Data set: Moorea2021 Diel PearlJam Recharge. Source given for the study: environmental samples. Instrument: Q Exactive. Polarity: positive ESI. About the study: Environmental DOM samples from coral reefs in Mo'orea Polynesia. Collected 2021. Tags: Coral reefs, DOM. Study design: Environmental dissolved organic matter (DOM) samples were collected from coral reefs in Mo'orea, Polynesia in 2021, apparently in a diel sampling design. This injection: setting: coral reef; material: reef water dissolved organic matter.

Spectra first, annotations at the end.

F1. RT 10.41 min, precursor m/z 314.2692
81.0700 / 31.0 [C6H9+]
83.0856 / 15.6 [C6H11+]
85.0650 / 15.5 [C5H9O+]
95.0857 / 33.2 [C7H11+]
107.0854 / 23.7 [C8H11+]
109.1010 / 32.8 [C8H13+]
121.1012 / 20.8 [C9H13+]
123.1169 / 18.9 [C9H15+]
127.1119 / 18.9 [C8H15O+]
147.1169 / 17.7 [C11H15+]
149.0963 / 15.4 [C10H13O+]
167.1068 / 32.9 [C10H15O2+]
168.1105 / 30.1
170.1541 / 27.7 [C10H20NO+]
186.1490 / 100.0 [C10H20NO2+]
219.1743 / 17.1 [C15H23O+ (C3H13NO2 lost)]
261.2214 / 16.0 [C18H29O+ (2 H2O + NH3 lost)]
265.1801 / 15.2
279.2320 / 50.6 [C18H31O2+ (H2O + NH3 lost)]
296.3323 / 18.8
297.2057 / 21.9
297.2427 / 21.8 [C18H33O3+ (NH3 lost)]
F2. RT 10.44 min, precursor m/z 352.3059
85.1014 / 22.4 [C6H13+]
89.0598 / 100.0
107.0703 / 5.6 [C4H11O3+]
133.0860 / 41.4
151.0966 / 5.7 [C6H15O4+]
177.1122 / 9.3
195.1228 / 38.4 [C8H19O5+]
229.2165 / 4.6
335.2795 / 42.1 [C18H39O5+ (NH3 lost)]
F3. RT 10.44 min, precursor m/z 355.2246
81.0701 / 11.7 [C6H9+]
83.0857 / 26.7 [C6H11+]
89.0597 / 10.2 [C4H9O2+]
90.0633 / 5.7
93.0701 / 7.0 [C7H9+]
95.0857 / 13.7 [C7H11+]
98.9842 / 27.9 [H4O4P+]
101.0961 / 22.6 [C6H13O+]
107.0857 / 8.2 [C8H11+]
109.1013 / 14.9 [C8H13+]
119.0857 / 6.7 [C9H11+]
123.0806 / 6.1 [C8H11O+]
123.1167 / 8.2 [C9H15+]
124.9998 / 6.2 [C2H6O4P+]
143.0107 / 16.4 [C2H8O5P+]
199.0731 / 100.0 [C6H16O5P+]
255.1358 / 31.0 [C10H24O5P+]
299.1620 / 12.1 [C12H28O6P+ (C4H8 lost)]
324.3257 / 6.6
337.2186 / 13.1
338.2891 / 7.8
355.2259 / 45.5 [C16H36O6P+ precursor]

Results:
F1 (314.2692): Composition C18H36NO3+; not identified further.
F2 (352.3059): Likely formula C18H38O5 ([M+NH4]+, ion C18H42NO5+).
Candidates for C18H38O5 [M+NH4]+, with the chance of each: 2-[2-[2-(2-decoxyethoxy)ethoxy]ethoxy]ethanol, CCCCCCCCCCOCCOCCOCCOCCO, p=37% | 2-[2-[2-[2-(8-methylnonoxy)ethoxy]ethoxy]ethoxy]ethanol, CC(C)CCCCCCCOCCOCCOCCOCCO, p=5% | none of these, p=58%
F3 (355.2246): Likely formula C16H35O6P ([M+H]+, ion C16H36O6P+).
Candidates for C16H35O6P [M+H]+, with the chance of each: CCCCOCCOP(=O)(OCCCC)OCCOCCCC (in silico), p=22% | none of these, p=78%
